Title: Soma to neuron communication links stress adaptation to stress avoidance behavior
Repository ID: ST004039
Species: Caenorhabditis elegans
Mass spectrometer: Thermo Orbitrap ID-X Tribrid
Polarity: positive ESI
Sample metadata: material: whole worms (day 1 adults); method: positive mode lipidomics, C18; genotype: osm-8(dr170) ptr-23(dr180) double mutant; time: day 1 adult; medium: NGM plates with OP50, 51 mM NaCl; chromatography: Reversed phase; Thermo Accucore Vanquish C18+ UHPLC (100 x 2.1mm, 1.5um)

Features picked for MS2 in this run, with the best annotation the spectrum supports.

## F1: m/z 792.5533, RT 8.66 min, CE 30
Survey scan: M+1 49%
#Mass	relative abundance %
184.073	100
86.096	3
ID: Tentative composition C45H79NO8P+.
Annotated peaks: 184.073 = C5H15NO4P+

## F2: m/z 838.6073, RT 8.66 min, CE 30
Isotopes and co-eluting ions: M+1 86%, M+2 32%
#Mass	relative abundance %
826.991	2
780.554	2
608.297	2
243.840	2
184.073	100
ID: Not annotated.

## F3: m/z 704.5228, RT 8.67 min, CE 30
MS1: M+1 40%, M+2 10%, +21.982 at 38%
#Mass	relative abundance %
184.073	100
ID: [M+H]+ of PC 30:1, C38H74NO8P (rule-based lipid annotation).
Annotated peaks: 184.073 = C5H15NO4P+

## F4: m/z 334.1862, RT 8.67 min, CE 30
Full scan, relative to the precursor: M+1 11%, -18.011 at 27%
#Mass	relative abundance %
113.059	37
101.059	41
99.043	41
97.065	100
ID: The ion is C15H28NO7+. Estimated probability 0.91.
Annotated peaks: 97.065 = C6H9O+ | 99.043 = C5H7O2+ | 101.059 = C5H9O2+ | 113.059 = C6H9O2+

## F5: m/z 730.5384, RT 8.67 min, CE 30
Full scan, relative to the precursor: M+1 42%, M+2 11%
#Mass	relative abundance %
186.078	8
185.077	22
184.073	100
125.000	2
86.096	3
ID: Fragments are those of a phosphatidylcholine. Mass fits PC 32:2, C40H76NO8P, as [M+H]+. Only the total of carbons and double bonds is known.
Annotated peaks: 184.073 = C5H15NO4P+

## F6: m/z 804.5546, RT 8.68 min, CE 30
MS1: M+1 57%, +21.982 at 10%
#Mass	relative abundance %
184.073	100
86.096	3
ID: [M+H]+ of PC 38:7, C46H78NO8P. Estimated probability 1.00.
Annotated peaks: 184.073 = C5H15NO4P+

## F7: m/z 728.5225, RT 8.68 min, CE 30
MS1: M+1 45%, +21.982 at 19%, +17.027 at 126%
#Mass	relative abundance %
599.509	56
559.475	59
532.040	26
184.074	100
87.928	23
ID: phosphatidylcholine; PC 32:3; C40H74NO8P; [M+H]+.
Annotated peaks: 559.475 = C39H61NO+•

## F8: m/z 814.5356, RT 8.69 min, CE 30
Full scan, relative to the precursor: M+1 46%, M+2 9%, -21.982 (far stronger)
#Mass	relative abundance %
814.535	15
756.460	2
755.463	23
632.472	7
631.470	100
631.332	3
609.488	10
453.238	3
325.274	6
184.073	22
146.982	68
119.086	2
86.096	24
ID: Likely formula C45H78NO8P ([M+Na]+, ion C45H78NNaO8P+). Class: Glycerophospholipids. Estimated probability 0.99.
Annotated peaks: 86.096 = C5H12N+ | 146.982 = C2H5NaO4P+ | 609.488 = C40H65O4+ | 755.463 = C42H69NaO8P+ (C3H9N lost) | 814.535 = precursor
